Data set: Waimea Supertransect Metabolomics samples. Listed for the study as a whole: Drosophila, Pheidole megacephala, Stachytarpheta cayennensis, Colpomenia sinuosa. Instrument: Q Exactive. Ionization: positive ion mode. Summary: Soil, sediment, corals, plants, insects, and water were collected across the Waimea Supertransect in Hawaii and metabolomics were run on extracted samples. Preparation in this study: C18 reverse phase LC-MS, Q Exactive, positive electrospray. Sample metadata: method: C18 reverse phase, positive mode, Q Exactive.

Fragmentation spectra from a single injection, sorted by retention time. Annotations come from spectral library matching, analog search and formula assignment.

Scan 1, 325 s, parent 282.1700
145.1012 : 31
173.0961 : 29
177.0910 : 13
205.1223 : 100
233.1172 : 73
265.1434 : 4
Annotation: Ion formula C15H24NO4+; adduct and structure open.
Annotated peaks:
m/z 145.1012 C11H13+
m/z 173.0961 C12H13O+
m/z 177.0910 C11H13O2+
m/z 205.1223 C13H17O2+ (C2H7NO2 lost)
m/z 233.1172 C14H17O3+ (CH7NO lost)
m/z 265.1434 C15H21O4+ (NH3 lost)

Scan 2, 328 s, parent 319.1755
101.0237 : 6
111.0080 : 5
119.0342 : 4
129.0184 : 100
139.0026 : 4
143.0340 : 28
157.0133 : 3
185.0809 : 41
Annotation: Likely formula C15H26O7 ([M+H]+, ion C15H27O7+). Class: Carboxylic acids and derivatives.
Ranked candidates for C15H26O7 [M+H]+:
CCCCOC(=O)CC(O)(CC(=O)OCCCC)C(=O)OC (in silico) (0.12)
CCCCOC(=O)CC(O)(CC(=O)OC)C(=O)OCCCC (in silico) (0.07)
CCCCOC(CC(=O)OC)(CC(=O)OCCC)C(=O)OC (0.03)
none of these (0.78)
Annotated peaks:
m/z 101.0237 C4H5O3+
m/z 111.0080 C5H3O3+
m/z 129.0184 C5H5O4+
m/z 143.0340 C6H7O4+
m/z 185.0809 C9H13O4+

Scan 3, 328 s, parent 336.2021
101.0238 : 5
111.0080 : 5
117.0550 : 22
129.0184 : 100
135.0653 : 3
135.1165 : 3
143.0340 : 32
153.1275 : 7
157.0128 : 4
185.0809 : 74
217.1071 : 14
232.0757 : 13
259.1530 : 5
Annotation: Likely formula C15H26O7 ([M+NH4]+, ion C15H30NO7+). Class: Carboxylic acids and derivatives.
Ranked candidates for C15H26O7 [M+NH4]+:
CCCCOC(=O)CC(O)(CC(=O)OCCCC)C(=O)OC (in silico) (0.08)
CCCCOC(=O)CC(O)(CC(=O)OC)C(=O)OCCCC (in silico) (0.04)
none of these (0.88)
Annotated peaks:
m/z 101.0238 C4H5O3+
m/z 111.0080 C5H3O3+
m/z 117.0550 C5H9O3+
m/z 129.0184 C5H5O4+
m/z 143.0340 C6H7O4+
m/z 153.1275 C10H17O+
m/z 217.1071 C10H17O5+

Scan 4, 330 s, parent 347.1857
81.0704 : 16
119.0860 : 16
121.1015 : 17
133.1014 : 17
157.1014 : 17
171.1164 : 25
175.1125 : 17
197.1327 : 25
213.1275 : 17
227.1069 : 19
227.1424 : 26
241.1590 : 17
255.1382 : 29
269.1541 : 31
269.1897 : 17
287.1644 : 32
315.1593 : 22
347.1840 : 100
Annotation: No annotation.

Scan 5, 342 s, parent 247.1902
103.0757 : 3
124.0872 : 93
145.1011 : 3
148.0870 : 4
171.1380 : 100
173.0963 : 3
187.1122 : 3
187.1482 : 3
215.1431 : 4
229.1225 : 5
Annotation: Likely formula C13H26O4 ([M+H]+, ion C13H27O4+).
Annotated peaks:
m/z 171.1380 C10H19O2+ (C3H8O2 lost)

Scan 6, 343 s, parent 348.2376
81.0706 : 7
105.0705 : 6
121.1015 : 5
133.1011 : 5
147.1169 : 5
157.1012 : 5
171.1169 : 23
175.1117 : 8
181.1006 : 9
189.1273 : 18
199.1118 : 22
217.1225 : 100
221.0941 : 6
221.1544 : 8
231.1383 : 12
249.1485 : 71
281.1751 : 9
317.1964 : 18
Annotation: Likely formula C17H30O6 ([M+NH4]+, ion C17H34NO6+). Class: Fatty Acyls.
Annotated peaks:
m/z 81.0706 C6H9+
m/z 105.0705 C8H9+
m/z 121.1015 C9H13+
m/z 133.1011 C10H13+
m/z 147.1169 C11H15+
m/z 157.1012 C12H13+
m/z 171.1169 C13H15+
m/z 175.1117 C12H15O+
m/z 189.1273 C13H17O+
m/z 217.1225 C14H17O2+
m/z 221.1544 C14H21O2+
m/z 231.1383 C15H19O2+
m/z 249.1485 C15H21O3+ (C2H13NO3 lost)
m/z 281.1751 C16H25O4+ (CH9NO2 lost)
m/z 317.1964 C16H29O6+ (CH5N lost)

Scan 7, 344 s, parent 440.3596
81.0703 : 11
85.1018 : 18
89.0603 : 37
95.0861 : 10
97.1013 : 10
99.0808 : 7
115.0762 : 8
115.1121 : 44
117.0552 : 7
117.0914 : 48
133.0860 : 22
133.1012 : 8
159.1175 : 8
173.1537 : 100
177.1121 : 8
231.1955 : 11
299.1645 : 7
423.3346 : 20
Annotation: Likely formula C22H46O7 ([M+NH4]+, ion C22H50NO7+). Class: Organooxygen compounds.
Ranked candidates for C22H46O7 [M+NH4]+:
CCCCOCC(C)OCC(C)OCC(C)OCC(C)OCC(C)OCC(C)O (0.21)
CCCCOC(C)COC(C)COC(C)COC(C)COC(C)COC(C)CO (0.07)
none of these (0.72)
Annotated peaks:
m/z 81.0703 C6H9+
m/z 85.1018 C6H13+
m/z 89.0603 C4H9O2+
m/z 95.0861 C7H11+
m/z 97.1013 C7H13+
m/z 99.0808 C6H11O+
m/z 115.0762 C6H11O2+
m/z 115.1121 C7H15O+
m/z 117.0552 C5H9O3+
m/z 117.0914 C6H13O2+
m/z 133.0860 C6H13O3+
m/z 133.1012 C10H13+
m/z 159.1175 C12H15+
m/z 173.1537 C10H21O2+
m/z 177.1121 C8H17O4+
m/z 231.1955 C13H27O3+
m/z 423.3346 C22H47O7+ (NH3 lost)

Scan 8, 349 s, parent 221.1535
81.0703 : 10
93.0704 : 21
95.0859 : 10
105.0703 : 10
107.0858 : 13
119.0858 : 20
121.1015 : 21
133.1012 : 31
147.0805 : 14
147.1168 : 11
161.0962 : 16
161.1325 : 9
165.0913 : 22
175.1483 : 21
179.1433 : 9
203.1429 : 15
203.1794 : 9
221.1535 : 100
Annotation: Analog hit: 5-hydroxyculmorin | CC1(C)C(O)CCC2(C)C3C(O)CC2(C)C(O)C31 | [M+H-2H2O]+ | delta +1.9793 | +O -CH2. That gives C14H21O2+. The scaffold is a hypothesis.
Annotated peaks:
m/z 81.0703 C6H9+
m/z 93.0704 C7H9+
m/z 95.0859 C7H11+
m/z 105.0703 C8H9+
m/z 107.0858 C8H11+
m/z 119.0858 C9H11+
m/z 121.1015 C9H13+
m/z 133.1012 C10H13+ (C4H8O2 lost)
m/z 147.0805 C10H11O+ (C4H10O lost)
m/z 147.1168 C11H15+ (C3H6O2 lost)
m/z 161.0962 C11H13O+ (C3H8O lost)
m/z 161.1325 C12H17+ (C2H4O2 lost)
m/z 165.0913 C10H13O2+ (C4H8 lost)
m/z 175.1483 C13H19+ (CH2O2 lost)
m/z 179.1433 C12H19O+ (C2H2O lost)
m/z 203.1429 C14H19O+ (H2O lost)
m/z 221.1535 precursor

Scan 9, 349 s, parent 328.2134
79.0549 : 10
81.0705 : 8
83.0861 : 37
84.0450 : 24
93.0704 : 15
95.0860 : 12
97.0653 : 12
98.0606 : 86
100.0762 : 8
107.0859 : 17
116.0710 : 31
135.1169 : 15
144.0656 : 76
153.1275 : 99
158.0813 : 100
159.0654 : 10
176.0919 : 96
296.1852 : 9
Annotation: Ion formula C17H30NO5+; adduct and structure open. Class: Carboxylic acids and derivatives.
Annotated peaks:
m/z 79.0549 C6H7+
m/z 81.0705 C6H9+
m/z 83.0861 C6H11+
m/z 84.0450 C4H6NO+
m/z 93.0704 C7H9+
m/z 95.0860 C7H11+
m/z 97.0653 C6H9O+
m/z 98.0606 C5H8NO+
m/z 100.0762 C5H10NO+
m/z 107.0859 C8H11+
m/z 116.0710 C5H10NO2+
m/z 135.1169 C10H15+
m/z 144.0656 C6H10NO3+
m/z 153.1275 C10H17O+
m/z 158.0813 C7H12NO3+
m/z 159.0654 C7H11O4+
m/z 176.0919 C7H14NO4+
m/z 296.1852 C16H26NO4+ (CH4O lost)

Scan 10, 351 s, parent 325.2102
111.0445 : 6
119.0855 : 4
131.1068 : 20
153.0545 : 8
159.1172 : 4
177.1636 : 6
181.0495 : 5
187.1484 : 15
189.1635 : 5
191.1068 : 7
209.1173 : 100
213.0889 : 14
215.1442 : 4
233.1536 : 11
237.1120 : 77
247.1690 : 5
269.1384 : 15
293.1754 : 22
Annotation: Unassigned.

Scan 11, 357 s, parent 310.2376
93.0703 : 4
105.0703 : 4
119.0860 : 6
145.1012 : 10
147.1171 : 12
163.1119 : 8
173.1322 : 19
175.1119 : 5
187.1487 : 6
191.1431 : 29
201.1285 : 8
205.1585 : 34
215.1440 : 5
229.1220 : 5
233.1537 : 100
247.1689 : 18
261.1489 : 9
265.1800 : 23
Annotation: Ion formula C18H32NO3+; adduct and structure open.
Annotated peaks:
m/z 93.0703 C7H9+
m/z 119.0860 C9H11+
m/z 145.1012 C11H13+
m/z 147.1171 C11H15+
m/z 163.1119 C11H15O+
m/z 191.1431 C13H19O+
m/z 205.1585 C14H21O+
m/z 215.1440 C15H19O+ (C3H13NO2 lost)
m/z 233.1537 C15H21O2+ (C3H11NO lost)
m/z 247.1689 C16H23O2+ (C2H9NO lost)
m/z 265.1800 C16H25O3+ (C2H7N lost)

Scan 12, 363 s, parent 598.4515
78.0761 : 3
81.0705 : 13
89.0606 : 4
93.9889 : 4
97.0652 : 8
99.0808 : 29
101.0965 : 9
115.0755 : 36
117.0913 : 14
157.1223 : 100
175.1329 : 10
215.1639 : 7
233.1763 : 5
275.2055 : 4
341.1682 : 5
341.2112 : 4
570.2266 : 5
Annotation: Likely formula C30H60O10 ([M+NH4]+, ion C30H64NO10+). Class: Organooxygen compounds.
Ranked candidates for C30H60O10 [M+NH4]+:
C=CCOCC(C)OCC(C)OCC(C)OCC(C)OCC(C)OCC(C)OCC(C)OCC(C)OCC(C)O (in silico) (0.16)
C=CCOC(C)COC(C)COC(C)COC(C)COC(C)COC(C)COC(C)COC(C)COC(C)CO (in silico) (0.04)
1,5,9,13,17,21,25,29,33,37-decaoxacyclotetracontane, C1COCCCOCCCOCCCOCCCOCCCOCCCOCCCOCCCOCCCOC1 (0.03)
none of these (0.77)
Annotated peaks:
m/z 81.0705 C6H9+
m/z 89.0606 C4H9O2+
m/z 97.0652 C6H9O+
m/z 99.0808 C6H11O+
m/z 101.0965 C6H13O+
m/z 115.0755 C6H11O2+
m/z 117.0913 C6H13O2+
m/z 157.1223 C9H17O2+
m/z 175.1329 C9H19O3+
m/z 215.1639 C12H23O3+
m/z 233.1763 C12H25O4+

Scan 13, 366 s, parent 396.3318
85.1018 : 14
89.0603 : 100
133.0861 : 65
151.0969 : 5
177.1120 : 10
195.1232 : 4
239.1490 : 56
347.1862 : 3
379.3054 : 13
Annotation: Likely formula C20H42O6 ([M+NH4]+, ion C20H46NO6+). Class: Organooxygen compounds.
Ranked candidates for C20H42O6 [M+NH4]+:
2-[2-[2-[2-(2-decoxyethoxy)ethoxy]ethoxy]ethoxy]ethanol, CCCCCCCCCCOCCOCCOCCOCCOCCO (0.52)
CCCCC(C)CCCCOCCOCCOCCOCCOCCO (0.06)
CCCCCCC(C)CCOCCOCCOCCOCCOCCO (0.05)
CC(C)CCCCCCCOCCOCCOCCOCCOCCO (0.04)
CCCCCC(C)CCCOCCOCCOCCOCCOCCO (0.04)
none of these (0.29)
Annotated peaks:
m/z 85.1018 C6H13+
m/z 89.0603 C4H9O2+
m/z 133.0861 C6H13O3+
m/z 151.0969 C6H15O4+
m/z 177.1120 C8H17O4+
m/z 239.1490 C10H23O6+
m/z 379.3054 C20H43O6+ (NH3 lost)

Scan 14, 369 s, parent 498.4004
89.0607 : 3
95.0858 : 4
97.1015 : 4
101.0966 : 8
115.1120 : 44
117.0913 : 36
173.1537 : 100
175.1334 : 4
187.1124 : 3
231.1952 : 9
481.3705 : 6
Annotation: Likely formula C25H52O8 ([M+NH4]+, ion C25H56NO8+).
Ranked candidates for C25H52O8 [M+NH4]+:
CCCCOCC(C)OCC(C)OCC(C)OCC(C)OCC(C)OCC(C)OCC(C)O (0.30)
CC(C)COC(C)COC(C)COC(C)COC(C)COC(C)COC(C)COC(C)CO (0.08)
CCC(C)OCC(C)OCC(C)OCC(C)OCC(C)OCC(C)OCC(C)OCC(C)O (0.06)
CCCCOC(C)COC(C)COC(C)COC(C)COC(C)COC(C)COC(C)CO (0.06)
none of these (0.50)
Annotated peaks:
m/z 101.0966 C6H13O+
m/z 115.1120 C7H15O+
m/z 117.0913 C6H13O2+
m/z 173.1537 C10H21O2+
m/z 231.1952 C13H27O3+

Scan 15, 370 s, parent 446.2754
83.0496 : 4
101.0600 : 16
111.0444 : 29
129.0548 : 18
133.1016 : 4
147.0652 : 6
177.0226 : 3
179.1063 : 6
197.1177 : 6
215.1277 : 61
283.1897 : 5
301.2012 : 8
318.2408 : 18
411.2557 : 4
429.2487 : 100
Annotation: Ion formula C22H40NO8+; adduct and structure open.
Annotated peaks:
m/z 83.0496 C5H7O+
m/z 101.0600 C5H9O2+
m/z 111.0444 C6H7O2+
m/z 129.0548 C6H9O3+
m/z 133.1016 C10H13+
m/z 147.0652 C6H11O4+
m/z 179.1063 C11H15O2+
m/z 197.1177 C11H17O3+
m/z 215.1277 C11H19O4+
m/z 283.1897 C16H27O4+
m/z 301.2012 C16H29O5+
m/z 429.2487 C22H37O8+ (NH3 lost)

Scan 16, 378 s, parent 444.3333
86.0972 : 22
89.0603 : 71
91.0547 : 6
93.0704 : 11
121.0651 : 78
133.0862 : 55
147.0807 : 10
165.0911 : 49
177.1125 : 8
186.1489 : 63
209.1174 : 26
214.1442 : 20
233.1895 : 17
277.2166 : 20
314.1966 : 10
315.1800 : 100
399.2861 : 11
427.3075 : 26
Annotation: Ion formula C24H46NO6+; adduct and structure open.
Annotated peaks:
m/z 91.0547 C7H7+
m/z 93.0704 C7H9+
m/z 121.0651 C8H9O+
m/z 147.0807 C10H11O+
m/z 165.0911 C10H13O2+
m/z 186.1489 C10H20NO2+
m/z 209.1174 C12H17O3+
m/z 214.1442 C11H20NO3+
m/z 233.1895 C16H25O+
m/z 314.1966 C16H28NO5+
m/z 315.1800 C16H27O6+
m/z 427.3075 C24H43O6+ (NH3 lost)

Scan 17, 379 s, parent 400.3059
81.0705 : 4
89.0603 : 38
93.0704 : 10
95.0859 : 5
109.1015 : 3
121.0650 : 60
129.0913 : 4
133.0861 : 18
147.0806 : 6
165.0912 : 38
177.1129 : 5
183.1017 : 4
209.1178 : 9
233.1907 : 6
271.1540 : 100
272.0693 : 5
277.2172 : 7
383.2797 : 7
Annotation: Ion formula C22H42NO5+; adduct and structure open.
Annotated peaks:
m/z 81.0705 C6H9+
m/z 93.0704 C7H9+
m/z 95.0859 C7H11+
m/z 121.0650 C8H9O+
m/z 129.0913 C7H13O2+
m/z 147.0806 C10H11O+
m/z 165.0912 C10H13O2+
m/z 183.1017 C10H15O3+
m/z 209.1178 C12H17O3+
m/z 271.1540 C14H23O5+
m/z 383.2797 C22H39O5+ (NH3 lost)

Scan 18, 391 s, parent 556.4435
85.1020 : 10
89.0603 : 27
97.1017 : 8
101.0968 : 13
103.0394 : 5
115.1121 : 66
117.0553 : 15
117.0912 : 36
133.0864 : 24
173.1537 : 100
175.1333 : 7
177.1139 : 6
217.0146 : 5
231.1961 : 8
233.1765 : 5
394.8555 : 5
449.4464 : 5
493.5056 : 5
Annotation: Likely formula C28H58O9 ([M+NH4]+, ion C28H62NO9+).
Ranked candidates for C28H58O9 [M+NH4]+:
CCCCOCC(C)OCC(C)OCC(C)OCC(C)OCC(C)OCC(C)OCC(C)OCC(C)O (0.10)
none of these (0.90)
Annotated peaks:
m/z 85.1020 C6H13+
m/z 89.0603 C4H9O2+
m/z 97.1017 C7H13+
m/z 101.0968 C6H13O+
m/z 103.0394 C4H7O3+
m/z 115.1121 C7H15O+
m/z 117.0553 C5H9O3+
m/z 117.0912 C6H13O2+
m/z 133.0864 C6H13O3+
m/z 173.1537 C10H21O2+
m/z 175.1333 C9H19O3+
m/z 231.1961 C13H27O3+
m/z 233.1765 C12H25O4+

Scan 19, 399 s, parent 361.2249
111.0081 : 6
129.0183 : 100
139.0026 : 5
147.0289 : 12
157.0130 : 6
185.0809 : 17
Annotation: Unknown.

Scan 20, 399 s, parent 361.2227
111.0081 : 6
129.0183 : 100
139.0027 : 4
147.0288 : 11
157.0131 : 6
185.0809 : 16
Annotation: [M+H]+ of Tributyl citrate (C18H32O7); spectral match. C(CCC)OC(=O)CC(O)(CC(=O)OCCCC)C(=O)OCCCC. Belongs to Organic acids and derivatives > Carboxylic acids and derivatives.
Annotated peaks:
m/z 111.0081 C5H3O3+
m/z 129.0183 C5H5O4+
m/z 157.0131 C6H5O5+
m/z 185.0809 C9H13O4+

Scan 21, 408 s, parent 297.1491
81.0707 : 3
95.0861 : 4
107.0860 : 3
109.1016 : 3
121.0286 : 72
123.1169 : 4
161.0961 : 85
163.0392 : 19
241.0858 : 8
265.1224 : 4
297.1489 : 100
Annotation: Likely formula C19H20O3 ([M+H]+, ion C19H21O3+).
Annotated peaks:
m/z 95.0861 C7H11+
m/z 121.0286 C7H5O2+
m/z 123.1169 C9H15+
m/z 161.0961 C11H13O+
m/z 163.0392 C9H7O3+
m/z 241.0858 C15H13O3+ (C4H8 lost)
m/z 265.1224 C18H17O2+ (CH4O lost)
m/z 297.1489 precursor

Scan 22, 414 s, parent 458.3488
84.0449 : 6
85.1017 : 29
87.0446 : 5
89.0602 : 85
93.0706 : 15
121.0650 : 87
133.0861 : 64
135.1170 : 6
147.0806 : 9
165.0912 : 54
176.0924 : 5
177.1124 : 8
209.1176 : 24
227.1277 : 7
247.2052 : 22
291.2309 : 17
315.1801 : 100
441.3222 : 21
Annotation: Ion formula C25H48NO6+; adduct and structure open. Class: Benzene and substituted derivatives.
Annotated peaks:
m/z 85.1017 C6H13+
m/z 87.0446 C4H7O2+
m/z 93.0706 C7H9+
m/z 121.0650 C8H9O+
m/z 135.1170 C10H15+
m/z 147.0806 C10H11O+
m/z 165.0912 C10H13O2+
m/z 176.0924 C7H14NO4+
m/z 209.1176 C12H17O3+
m/z 227.1277 C12H19O4+
m/z 247.2052 C17H27O+
m/z 315.1801 C16H27O6+
m/z 441.3222 C25H45O6+ (NH3 lost)

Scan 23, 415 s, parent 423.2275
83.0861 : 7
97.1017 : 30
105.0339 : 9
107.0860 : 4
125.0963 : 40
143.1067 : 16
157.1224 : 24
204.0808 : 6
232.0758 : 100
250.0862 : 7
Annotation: Likely formula C25H27NO4 ([M+NH4]+, ion C25H31N2O4+). Class: Benzene and substituted derivatives.
Annotated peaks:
m/z 83.0861 C6H11+
m/z 97.1017 C7H13+
m/z 105.0339 C7H5O+
m/z 125.0963 C8H13O+
m/z 143.1067 C8H15O2+
m/z 157.1224 C9H17O2+
m/z 204.0808 C15H10N+
m/z 232.0758 C16H10NO+
m/z 250.0862 C16H12NO2+

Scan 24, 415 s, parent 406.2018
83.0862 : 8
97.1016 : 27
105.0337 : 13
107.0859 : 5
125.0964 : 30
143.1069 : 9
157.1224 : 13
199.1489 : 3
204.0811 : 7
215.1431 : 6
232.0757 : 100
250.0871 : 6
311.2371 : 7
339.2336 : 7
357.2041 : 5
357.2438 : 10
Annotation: Likely formula C25H27NO4 ([M+H]+, ion C25H28NO4+). Class: Benzene and substituted derivatives.
Annotated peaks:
m/z 83.0862 C6H11+
m/z 97.1016 C7H13+
m/z 105.0337 C7H5O+
m/z 107.0859 C8H11+
m/z 125.0964 C8H13O+
m/z 143.1069 C8H15O2+
m/z 157.1224 C9H17O2+
m/z 204.0811 C15H10N+
m/z 215.1431 C15H19O+
m/z 232.0757 C16H10NO+
m/z 250.0871 C16H12NO2+

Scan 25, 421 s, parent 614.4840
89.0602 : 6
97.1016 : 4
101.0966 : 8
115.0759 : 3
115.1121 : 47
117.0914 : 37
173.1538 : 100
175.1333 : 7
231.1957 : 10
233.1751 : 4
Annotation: Likely formula C31H64O10 ([M+NH4]+, ion C31H68NO10+). Class: Organooxygen compounds.
Ranked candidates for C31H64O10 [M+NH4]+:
CCCCOCC(C)OCC(C)OCC(C)OCC(C)OCC(C)OCC(C)OCC(C)OCC(C)OCC(C)O (0.43)
CCCCOC(C)COC(C)COC(C)COC(C)COC(C)COC(C)COC(C)COC(C)COC(C)CO (0.14)
none of these (0.43)
Annotated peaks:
m/z 89.0602 C4H9O2+
m/z 97.1016 C7H13+
m/z 101.0966 C6H13O+
m/z 115.1121 C7H15O+
m/z 117.0914 C6H13O2+
m/z 173.1538 C10H21O2+
m/z 175.1333 C9H19O3+
m/z 231.1957 C13H27O3+
m/z 233.1751 C12H25O4+

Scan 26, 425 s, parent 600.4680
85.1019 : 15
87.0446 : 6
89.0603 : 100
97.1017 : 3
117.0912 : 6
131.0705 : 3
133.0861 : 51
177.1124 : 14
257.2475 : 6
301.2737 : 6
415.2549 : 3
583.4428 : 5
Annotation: Likely formula C30H62O10 ([M+NH4]+, ion C30H66NO10+). Class: Organooxygen compounds.
Ranked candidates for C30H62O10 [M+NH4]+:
CCCCCCCCCCOCC(C)OCC(C)OCCOCCOCCOCCOCCOCCOCCO (0.51)
Polidocanol, CCCCCCCCCCCCOCCOCCOCCOCCOCCOCCOCCOCCOCCO (0.03)
none of these (0.46)
Annotated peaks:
m/z 85.1019 C6H13+
m/z 87.0446 C4H7O2+
m/z 89.0603 C4H9O2+
m/z 117.0912 C6H13O2+
m/z 133.0861 C6H13O3+
m/z 177.1124 C8H17O4+
m/z 257.2475 C16H33O2+
m/z 301.2737 C18H37O3+
m/z 583.4428 C30H63O10+ (NH3 lost)

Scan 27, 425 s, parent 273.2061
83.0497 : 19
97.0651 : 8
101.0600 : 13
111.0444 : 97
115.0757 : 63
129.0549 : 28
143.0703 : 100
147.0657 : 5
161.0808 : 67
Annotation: Likely formula C15H28O4 ([M+H]+, ion C15H29O4+). Class: Fatty Acyls.
Annotated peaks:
m/z 83.0497 C5H7O+
m/z 97.0651 C6H9O+
m/z 101.0600 C5H9O2+
m/z 111.0444 C6H7O2+
m/z 115.0757 C6H11O2+
m/z 129.0549 C6H9O3+
m/z 143.0703 C7H11O3+
m/z 147.0657 C6H11O4+
m/z 161.0808 C7H13O4+

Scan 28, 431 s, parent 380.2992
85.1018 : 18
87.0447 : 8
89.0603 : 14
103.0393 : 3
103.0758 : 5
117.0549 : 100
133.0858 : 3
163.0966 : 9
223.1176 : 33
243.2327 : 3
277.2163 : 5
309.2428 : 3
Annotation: Likely formula C19H38O6 ([M+NH4]+, ion C19H42NO6+).
Ranked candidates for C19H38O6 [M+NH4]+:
methyl 2-[2-[2-(2-decoxyethoxy)ethoxy]ethoxy]acetate, CCCCCCCCCCOCCOCCOCCOCC(=O)OC (0.46)
none of these (0.54)
Annotated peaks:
m/z 85.1018 C6H13+
m/z 87.0447 C4H7O2+
m/z 89.0603 C4H9O2+
m/z 103.0758 C5H11O2+
m/z 117.0549 C5H9O3+
m/z 163.0966 C7H15O4+
m/z 223.1176 C9H19O6+
m/z 277.2163 C18H29O2+

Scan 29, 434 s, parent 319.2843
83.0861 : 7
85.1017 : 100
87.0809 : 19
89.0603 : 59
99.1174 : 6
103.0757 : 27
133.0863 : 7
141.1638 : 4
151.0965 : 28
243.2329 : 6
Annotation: Likely formula C18H38O4 ([M+H]+, ion C18H39O4+). Class: Organooxygen compounds.
Ranked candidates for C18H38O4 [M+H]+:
Triethylene Glycol Monododecyl Ether, CCCCCCCCCCCCOCCOCCOCCO (0.18)
2-[2-[2-(3-methylundecoxy)ethoxy]ethoxy]ethanol, CCCCCCCCC(C)CCOCCOCCOCCO (0.04)
none of these (0.78)
Annotated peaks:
m/z 83.0861 C6H11+
m/z 85.1017 C6H13+
m/z 87.0809 C5H11O+
m/z 99.1174 C7H15+
m/z 103.0757 C5H11O2+
m/z 151.0965 C6H15O4+
m/z 243.2329 C15H31O2+ (C3H8O2 lost)
